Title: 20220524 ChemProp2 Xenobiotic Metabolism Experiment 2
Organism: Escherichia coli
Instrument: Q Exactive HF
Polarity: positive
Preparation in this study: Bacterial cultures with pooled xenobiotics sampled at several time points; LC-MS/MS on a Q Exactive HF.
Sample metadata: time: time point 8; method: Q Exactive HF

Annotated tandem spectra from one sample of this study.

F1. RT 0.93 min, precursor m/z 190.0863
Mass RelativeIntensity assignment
190.0860 22 C11H12NO2+ (precursor)
172.0757 19 C11H10NO+ (H2O lost)
160.0761 4 C10H10NO+ (CH2O lost)
158.0601 15
144.0807 53 C10H10N+ (CH2O2 lost)
132.0805 2 C9H10N+ (C2H2O2 lost)
130.0652 100 C9H8N+ (C2H4O2 lost)
118.0652 19 C8H8N+ (C3H4O2 lost)
117.0700 2 C9H9+ (C2H3NO2 lost)
73.0289 5
Result: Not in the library, but it fragments like Indolelactic acid (O=C(O)C(O)Cc1c[nH]c2ccccc12) offset by -15.9949 = -O. Likely C11H11NO2, observed as [M+H]+. Treat the relationship as a lead only.

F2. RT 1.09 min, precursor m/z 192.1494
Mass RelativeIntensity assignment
192.1495 100 C11H18N3+ (precursor)
175.1229 68 C11H15N2+ (NH3 lost)
163.1228 6 C10H15N2+ (CH3N lost)
149.1074 3 C9H13N2+ (C2H5N lost)
147.0917 8 C9H11N2+ (C2H7N lost)
146.0840 4
132.0812 2
123.0918 9 C7H11N2+ (C4H7N lost)
109.0763 27 C6H9N2+ (C5H9N lost)
84.0813 23 C5H10N+
70.0657 7 C4H8N+
Result: C11H18N3+; most likely C11H17N3 as [M+H]+. No structure assigned.

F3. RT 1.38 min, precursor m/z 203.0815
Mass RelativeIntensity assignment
203.0815 42 C11H11N2O2+ (precursor)
127.0503 100 C5H7N2O2+ (C6H4 lost)
121.0650 12 C8H9O+ (C3H2N2O lost)
121.0286 30 C7H5O2+ (C4H6N2 lost)
83.0609 21 C4H7N2+
Result: Composition C11H11N2O2+; not identified further. Possibly formed in the source.

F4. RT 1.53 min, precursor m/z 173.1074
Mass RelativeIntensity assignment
173.1074 100 C11H13N2+ (precursor)
149.9407 2
117.0699 2 C9H9+ (C2H4N2 lost)
111.0440 3
101.0613 2
95.0609 18 C5H7N2+ (C6H6 lost)
91.9283 2
91.0548 10 C7H7+ (C4H6N2 lost)
90.9035 3
52.8965 2
Result: Composition C11H13N2+; not identified further.

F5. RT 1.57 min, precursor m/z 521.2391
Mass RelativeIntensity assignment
513.9938 7
303.3172 6
261.1231 100 C14H17N2O3+
233.1290 9 C13H17N2O2+
219.8084 21
155.0816 11 C7H11N2O2+
154.0746 5
136.0755 36 C8H10NO+
107.0495 17 C7H7O+
70.0658 49 C4H8N+
67.8996 5
Result: Composition C28H33N4O6+; not identified further.

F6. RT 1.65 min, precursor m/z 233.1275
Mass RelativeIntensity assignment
233.1283 22 C13H17N2O2+ (precursor)
223.9381 2
223.9156 3
188.1069 47 C12H14NO+ (CH3NO lost)
186.0910 3
164.0707 11
151.0752 3
147.0439 10 C9H7O2+ (C4H10N2 lost)
146.0603 2
136.0756 46 C8H10NO+ (C5H7NO lost)
122.0601 9
121.0649 11 C8H9O+
119.0493 5 C8H7O+
70.0657 100 C4H8N+
Result: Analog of tyrosyl-proline (NC(Cc1ccc(O)cc1)C(=O)N1CCCC1C(=O)O); mass difference -46.0055, -CH2O2. Formula C13H16N2O2, [M+H]+. The link is tentative.

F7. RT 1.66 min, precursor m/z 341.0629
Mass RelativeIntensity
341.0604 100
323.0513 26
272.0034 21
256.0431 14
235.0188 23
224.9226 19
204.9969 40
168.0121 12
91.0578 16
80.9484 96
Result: No confident match or formula.

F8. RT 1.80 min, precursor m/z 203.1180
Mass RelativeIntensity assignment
203.1179 100 C12H15N2O+ (precursor)
186.0909 22 C12H12NO+ (NH3 lost)
185.1076 15 C12H13N2+ (H2O lost)
168.0809 15 C12H10N+ (H2O + NH3 lost)
158.1177 9
158.0967 4 C11H12N+ (CH3NO lost)
155.0815 5
130.0655 3 C9H8N+ (C3H7NO lost)
127.0501 3
119.0603 7 C7H7N2+ (C5H8O lost)
118.0653 52 C8H8N+ (C4H7NO lost)
110.0603 2 C6H8NO+ (C6H7N lost)
109.0763 3 C6H9N2+ (C6H6O lost)
97.8991 2
91.0546 5 C7H7+
86.0967 10
86.0607 12 C4H8NO+
85.0652 11 C5H9O+
69.0341 3 C4H5O+
57.0707 3 C4H9+
Result: Composition C12H15N2O+; not identified further.

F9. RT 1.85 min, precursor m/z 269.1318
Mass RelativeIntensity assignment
248.7349 6
234.1246 7
221.1280 29 C12H17N2O2+ (CH4S lost)
138.0911 14 C8H12NO+
137.1024 6
121.0650 68 C8H9O+
104.0532 100 C4H10NS+
101.0711 23 C4H9N2O+
84.9599 16
61.0111 20 C2H5S+
56.0502 63 C3H6N+
Result: C13H21N2O2S+; most likely C13H20N2O2S as [M+H]+. No structure assigned. Likely class: Carboxylic acids and derivatives.
Ranked candidates for C13H20N2O2S [M+H]+: 0.22 CSCCC(N)C(=O)NCCc1ccc(O)cc1 (in silico); 0.78 none of these

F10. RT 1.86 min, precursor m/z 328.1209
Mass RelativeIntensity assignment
292.1015 11 C15H18NO3S+ (2 H2O lost)
282.1145 21
246.0950 13 C14H16NOS+ (CH6O4 lost)
244.0971 29 C14H14NO3+ (CH8O2S lost)
216.1015 14 C13H14NO2+
208.0959 9
198.0911 12 C13H12NO+
166.0861 27 C9H12NO2+
163.0424 63 C6H11O3S+
162.0914 43 C10H12NO+
145.0314 27 C6H9O2S+
144.0811 9 C10H10N+
137.0790 9
136.0757 11 C8H10NO+
134.0966 12 C9H12N+
132.0806 41 C9H10N+
131.0491 13 C9H7O+
127.0212 45 C6H7OS+
120.0811 100 C8H10N+
107.0491 12 C7H7O+
105.0702 10 C8H9+
103.0212 18 C4H7OS+
97.0288 14 C5H5O2+
96.0447 9 C5H6NO+
91.0548 10 C7H7+
91.0217 44 C3H7OS+
75.0266 24 C3H7S+
61.0113 72 C2H5S+
Result: C15H22NO5S+; most likely C15H21NO5S as [M+H]+. No structure assigned.

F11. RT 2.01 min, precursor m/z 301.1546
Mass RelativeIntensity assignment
301.1544 4 C17H21N2O3+ (precursor)
283.1078 42
265.0964 3
247.0865 4
239.0816 12 C14H11N2O2+ (C3H10O lost)
235.0857 2
221.2678 2
211.0865 12 C13H11N2O+ (C4H10O2 lost)
185.0707 3
178.0861 5 C10H12NO2+
164.0707 4
138.0914 13 C8H12NO+
136.0757 100 C8H10NO+
121.0650 51 C8H9O+
119.0496 8 C8H7O+
107.0495 5 C7H7O+
91.0549 6 C7H7+
Result: C17H21N2O3+; most likely C17H20N2O3 as [M+H]+. No structure assigned. Likely class: Carboxylic acids and derivatives.
Ranked candidates for C17H20N2O3 [M+H]+: 0.22 NC(Cc1ccc(O)cc1)C(=O)NCCc1ccc(O)cc1 (in silico); 0.78 none of these

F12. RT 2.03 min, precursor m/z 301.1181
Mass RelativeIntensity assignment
301.1198 4 C16H17N2O4+ (precursor)
293.1989 2
283.1075 100 C16H15N2O3+ (H2O lost)
269.7797 2
265.0975 5 C16H13N2O2+ (2 H2O lost)
247.0867 8 C16H11N2O+ (3 H2O lost)
239.0814 32 C14H11N2O2+ (C2H6O2 lost)
235.0872 5 C15H11N2O+ (CH6O3 lost)
224.9180 3
223.0867 2
213.0660 3
211.0867 32 C13H11N2O+ (C3H6O3 lost)
185.0711 12 C11H9N2O+
178.0862 3
164.0717 4
138.0915 9 C8H12NO+
136.0757 67 C8H10NO+
129.1736 2
122.0687 2
121.0649 33 C8H9O+
119.0494 4
107.0490 2
91.0548 3
Result: C16H17N2O4+; most likely C16H16N2O4 as [M+H]+. No structure assigned.

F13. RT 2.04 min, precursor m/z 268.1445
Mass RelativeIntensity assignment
268.1443 82 C16H18N3O+ (precursor)
224.9058 3
223.0860 9 C14H11N2O+ (C2H7N lost)
209.1075 4 C14H13N2+ (C2H5NO lost)
136.0995 100 C8H12N2+•
136.0618 4
135.0917 31 C8H11N2+
121.0649 11 C8H9O+
105.0700 4
74.0970 2
Result: Composition C16H18N3O+; not identified further.
Ranked candidates for C16H17N3O [M+H]+: 0.10 3-[2-(dimethylamino)anilino]-1,3-dihydroindol-2-one, CN(C)c1ccccc1NC1C(=O)Nc2ccccc21; 0.06 3-[4-(dimethylamino)anilino]-1,3-dihydroindol-2-one, CN(C)c1ccc(NC2C(=O)Nc3ccccc32)cc1; 0.84 none of these

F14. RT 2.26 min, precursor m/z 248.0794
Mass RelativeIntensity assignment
248.0813 8 C13H11N3NaO+ (precursor)
225.0407 6
224.9039 7
200.1061 23
182.0965 5
127.0214 41
125.0903 8
124.0869 6
121.0649 5 C8H9O+
105.0702 100 C8H9+
61.0113 10
Result: C13H11N3NaO+; most likely C13H11N3O as [M+Na]+. No structure assigned. Likely class: Indoles and derivatives. This ion alone may not settle the call.

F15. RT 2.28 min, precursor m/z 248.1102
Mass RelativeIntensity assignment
248.1103 12 C14H18NOS+ (precursor)
231.0949 5
225.0415 3
224.9030 3
200.1069 28 C13H14NO+ (CH4S lost)
182.0960 5 C13H12N+ (CH6OS lost)
127.0213 48 C6H7OS+
125.0907 2
124.0869 2
121.0648 4 C8H9O+
110.0603 5 C6H8NO+
105.0702 100 C8H9+
103.0539 2
99.0265 4 C5H7S+
91.0543 3
87.0266 2
79.0551 2
65.0392 4 C5H5+
61.0112 14 C2H5S+
Result: C14H18NOS+; most likely C14H17NOS as [M+H]+. No structure assigned. Likely class: Benzene and substituted derivatives.
Ranked candidates for C14H17NOS [M+H]+: 0.13 CSC=CC=CC(=O)NCCc1ccccc1 (in silico); 0.87 none of these

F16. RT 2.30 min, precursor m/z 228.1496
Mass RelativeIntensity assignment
228.1495 100 C14H18N3+ (precursor)
211.1236 6 C14H15N2+ (NH3 lost)
145.0760 93 C9H9N2+ (C5H9N lost)
84.0813 40 C5H10N+
Result: C14H18N3+; most likely C14H17N3 as [M+H]+. No structure assigned.

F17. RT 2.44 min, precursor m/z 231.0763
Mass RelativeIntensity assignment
186.0549 100 C11H8NO2+ (CH3NO lost)
181.0974 2
144.0443 13 C9H6NO+ (C3H5NO2 lost)
121.0647 8 C8H9O+
111.0919 4
Result: C12H11N2O3+; most likely C12H10N2O3 as [M+H]+. No structure assigned. Likely class: Indoles and derivatives.

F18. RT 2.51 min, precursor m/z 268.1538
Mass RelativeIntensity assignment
268.1558 13 C14H22NO4+ (precursor)
250.1441 8 C14H20NO3+ (H2O lost)
232.1336 5
178.1223 6
164.0705 20 C9H10NO2+
147.0470 2
138.0914 23 C8H12NO+
130.0865 5 C6H12NO2+
121.0650 100 C8H9O+
112.0760 8
105.0702 19
103.0758 3
85.0654 4 C5H9O+
75.0268 5
69.0705 6
Result: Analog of 3-hydroxypentanoyl tyramine (CCC(O)CC(=O)NCCc1ccc(O)cc1); mass difference +30.0106, +CH2O. So [M+H]+ of C14H21NO4. The formula is firmer than the structure.

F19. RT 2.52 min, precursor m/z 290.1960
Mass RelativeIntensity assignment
220.7638 5
74.0970 100 C4H12N+
57.0705 11 C4H9+
Result: Composition C14H28NO5+; not identified further.

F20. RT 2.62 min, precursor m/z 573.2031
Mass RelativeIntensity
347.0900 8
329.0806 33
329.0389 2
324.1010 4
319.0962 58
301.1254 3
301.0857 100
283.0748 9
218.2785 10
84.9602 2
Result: No annotation.

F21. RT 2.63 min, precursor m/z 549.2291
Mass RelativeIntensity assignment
549.2281 100 C23H28F3N10O3+ (precursor)
531.2180 25 C23H26F3N10O2+ (H2O lost)
513.2071 7 C23H24F3N10O+ (2 H2O lost)
503.2202 5 C22H27F2N9O3+•
485.2148 14 C22H24F3N10+ (CH2O2 + H2O lost)
457.2172 4
386.1648 4 C17H18F2N9+
372.1498 2
368.1541 3 C16H20F2N5O3+
341.0848 2
340.1584 2
323.1175 14
323.0810 2
305.1088 6
303.3361 3
277.1131 4
160.0551 3 C10H7FN+
141.9570 2
61.0269 2
61.0238 4
59.0229 2
54.9294 1
Result: Ion C23H28F3N10O3+; neutral C23H27F3N10O3, RDBE 14; structure open.

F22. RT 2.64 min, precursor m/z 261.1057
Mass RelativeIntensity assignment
261.1044 77 C14H17N2OS+ (precursor)
167.0636 100 C8H11N2S+ (C6H6O lost)
155.0803 3
136.0756 12 C8H10NO+
107.0494 3
98.0603 3
70.0658 10 C4H8N+
Result: Best ion formula, uncertain: C14H17N2OS+. This ion alone may not settle the call.
